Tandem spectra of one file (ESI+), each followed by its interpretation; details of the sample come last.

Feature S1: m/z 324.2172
81.070 / 68 (C6H9+)
83.086 / 129 (C6H11+)
113.023 / 50 (C5H5O3+)
123.117 / 999 (C9H15+)
141.128 / 595 (C9H17O+)
229.159 / 66 (C16H21O+)
240.131 / 48
261.185 / 57 (C17H25O2+)
289.181 / 131 (C18H25O3+)
307.191 / 51 (C18H27O4+)
Interpretation: Ion formula C18H30NO4+; adduct and structure open. (p = 1.00). RT = 9.9 min

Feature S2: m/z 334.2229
83.049 / 140 (C5H7O+)
97.065 / 95 (C6H9O+)
97.101 / 283 (C7H13+)
101.060 / 126 (C5H9O2+)
111.044 / 999 (C6H7O2+)
115.075 / 569 (C6H11O2+)
125.096 / 498 (C8H13O+)
129.055 / 362 (C6H9O3+)
143.070 / 749 (C7H11O3+)
157.123 / 388 (C9H17O2+)
161.081 / 626 (C7H13O4+)
253.143 / 96 (C14H21O4+)
267.159 / 122 (C15H23O4+)
303.181 / 213 (C15H27O6+)
Interpretation: Ion C16H32NO6+, likely [M+NH4]+ of C16H28O6; structure open. (p = 1.00). RT = 9.8 min

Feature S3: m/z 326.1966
111.081 / 100 (C7H11O+)
119.086 / 72 (C9H11+)
127.076 / 50 (C7H11O2+)
137.096 / 46 (C9H13O+)
143.143 / 95 (C9H19O+)
151.039 / 63 (C8H7O3+)
165.091 / 999 (C10H13O2+)
167.034 / 69 (C8H7O4+)
177.055 / 75 (C10H9O3+)
179.107 / 286 (C11H15O2+)
193.086 / 80 (C11H13O3+)
207.102 / 549 (C12H15O3+)
225.112 / 79 (C12H17O4+)
326.197 / 262 (C17H28NO5+ precursor)
Interpretation: Ion formula C17H28NO5+; adduct and structure open. (p = 0.92). RT = 9.7 min

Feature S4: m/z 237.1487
95.086 / 117 (C7H11+)
107.086 / 93 (C8H11+)
127.075 / 143
135.080 / 97 (C9H11O+)
145.101 / 98 (C11H13+)
153.091 / 387 (C9H13O2+)
161.133 / 173 (C12H17+)
173.132 / 138 (C13H17+)
175.148 / 102 (C13H19+)
191.144 / 101 (C13H19O+)
201.164 / 159
209.154 / 181 (C13H21O2+)
219.138 / 268 (C14H19O2+)
237.149 / 999 (C14H21O3+ precursor)
Interpretation: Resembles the [M+H]+ spectrum of Terrecyclic Acid (C=C1C(=O)CC2C3CCC(C(=O)O)C12CC3(C)C, m/z 249.1485); the precursor differs by -C. Formula C14H20O3, [M+H]+. The link is tentative. RT = 9.9 min

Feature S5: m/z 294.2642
85.101 / 178 (C6H13+)
89.060 / 999
107.070 / 42 (C4H11O3+)
133.086 / 275
151.097 / 924 (C6H15O4+)
221.117 / 62
248.201 / 52
277.238 / 276 (C15H33O4+)
Interpretation: Ion C15H36NO4+, likely [M+NH4]+ of C15H32O4; structure open. Class: Organooxygen compounds. (p = 0.99). RT = 9.9 min.
Candidates for C15H32O4 [M+NH4]+, with the chance of each: 2-[2-(2-nonoxyethoxy)ethoxy]ethanol, CCCCCCCCCOCCOCCOCCO, p=0.45; 2-[2-[2-(7-methyloctoxy)ethoxy]ethoxy]ethanol, CC(C)CCCCCCOCCOCCOCCO, p=0.04; none of these, p=0.51

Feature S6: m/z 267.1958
95.086 / 108 (C7H11+)
109.101 / 71 (C8H13+)
119.086 / 64 (C9H11+)
121.101 / 68 (C9H13+)
123.081 / 328 (C8H11O+)
133.101 / 89 (C10H13+)
147.117 / 64 (C11H15+)
151.112 / 125 (C10H15O+)
177.128 / 94 (C12H17O+)
179.107 / 68 (C11H15O2+)
211.132 / 67
225.127 / 76
235.135 / 82
235.169 / 999 (C15H23O2+)
Interpretation: Ion formula C16H27O3+; adduct and structure open. (p = 1.00). RT = 9.8 min

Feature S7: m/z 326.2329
83.086 / 284 (C6H11+)
107.049 / 81 (C7H7O+)
125.133 / 212 (C9H17+)
143.143 / 999 (C9H19O+)
165.091 / 166 (C10H13O2+)
167.071 / 71 (C9H11O3+)
171.138 / 80 (C10H19O2+)
179.071 / 172 (C10H11O3+)
179.106 / 61 (C11H15O2+)
193.087 / 175
207.102 / 223
221.117 / 71
231.175 / 72 (C16H23O+)
294.280 / 203
Interpretation: Ion C18H32NO4+, likely [M+NH4]+ of C18H28O4; structure open. (p = 0.94). RT = 9.8 min

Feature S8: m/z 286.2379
81.070 / 69 (C6H9+)
83.086 / 42 (C6H11+)
95.086 / 122 (C7H11+)
109.101 / 89 (C8H13+)
121.101 / 84 (C9H13+)
135.117 / 95 (C10H15+)
138.128 / 42 (C9H16N+)
152.144 / 57 (C10H18N+)
191.180 / 125 (C14H23+)
208.206 / 169 (C14H26N+)
209.190 / 76 (C14H25O+)
236.201 / 116 (C15H26NO+)
254.212 / 999 (C15H28NO2+)
Interpretation: Ion C16H32NO3+, likely [M+H]+ of C16H31NO3; structure open. (p = 0.99). RT = 9.8 min

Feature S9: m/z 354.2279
103.075 / 999 (C5H11O2+)
107.085 / 221 (C8H11+)
109.101 / 217 (C8H13+)
121.101 / 332 (C9H13+)
217.159 / 265 (C15H21O+)
259.170 / 292 (C17H23O2+)
277.180 / 241 (C17H25O3+)
287.164 / 331 (C18H23O3+)
291.199 / 235
305.175 / 687 (C18H25O4+)
319.190 / 388 (C19H27O4+)
319.227 / 258
337.201 / 379 (C19H29O5+)
354.233 / 450
Interpretation: Ion C19H32NO5+, likely [M+NH4]+ of C19H28O5; structure open. (p = 0.96). RT = 9.7 min

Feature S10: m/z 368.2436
81.070 / 127 (C6H9+)
83.086 / 119 (C6H11+)
95.086 / 146 (C7H11+)
117.055 / 331 (C5H9O3+)
121.102 / 113 (C9H13+)
123.117 / 999 (C9H15+)
141.128 / 744 (C9H17O+)
211.098 / 152
273.186 / 126 (C18H25O2+)
301.180 / 108 (C19H25O3+)
319.155 / 109
319.190 / 208 (C19H27O4+)
333.206 / 245 (C20H29O4+)
351.217 / 114 (C20H31O5+)
Interpretation: Ion C20H34NO5+, likely [M+NH4]+ of C20H30O5; structure open. (p = 0.96). RT = 9.9 min

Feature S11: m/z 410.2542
159.116 / 186 (C12H15+)
201.128 / 199 (C14H17O+)
229.122 / 196
247.132 / 216 (C15H19O3+)
273.185 / 282 (C18H25O2+)
283.170 / 226 (C19H23O2+)
297.193 / 240 (C16H27NO4+•)
315.196 / 327 (C20H27O3+)
329.217 / 185
333.169 / 218 (C19H25O5+)
343.191 / 246 (C21H27O4+)
347.225 / 175
361.202 / 999 (C21H29O5+)
375.220 / 241
Interpretation: Ion formula C22H36NO6+; adduct and structure open. (p = 1.00). RT = 9.9 min

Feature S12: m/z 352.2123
229.159 / 245 (C16H21O+)
231.175 / 501 (C16H23O+)
239.144 / 222 (C17H19O+)
243.175 / 301 (C17H23O+)
257.154 / 851 (C17H21O2+)
259.170 / 198 (C17H23O2+)
271.169 / 329 (C18H23O2+)
273.185 / 170 (C18H25O2+)
275.164 / 783 (C17H23O3+)
285.149 / 999 (C18H21O3+)
303.160 / 855 (C18H23O4+)
317.175 / 349 (C19H25O4+)
335.185 / 350 (C19H27O5+)
352.212 / 192 (C19H30NO5+ precursor)
Interpretation: Ion C19H30NO5+, likely [M+NH4]+ of C19H26O5; structure open. (p = 1.00). RT = 9.7 min

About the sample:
Source given for the study: Ocean Environmental Samples
MS platform: Q Exactive
Study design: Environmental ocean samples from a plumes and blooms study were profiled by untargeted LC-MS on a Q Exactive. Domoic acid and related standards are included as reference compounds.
This injection: method: Q Exactive LC-MS
Data set: 220420 PlumesBlooms EnvMetabOrbi
Keywords: Ocean
Repository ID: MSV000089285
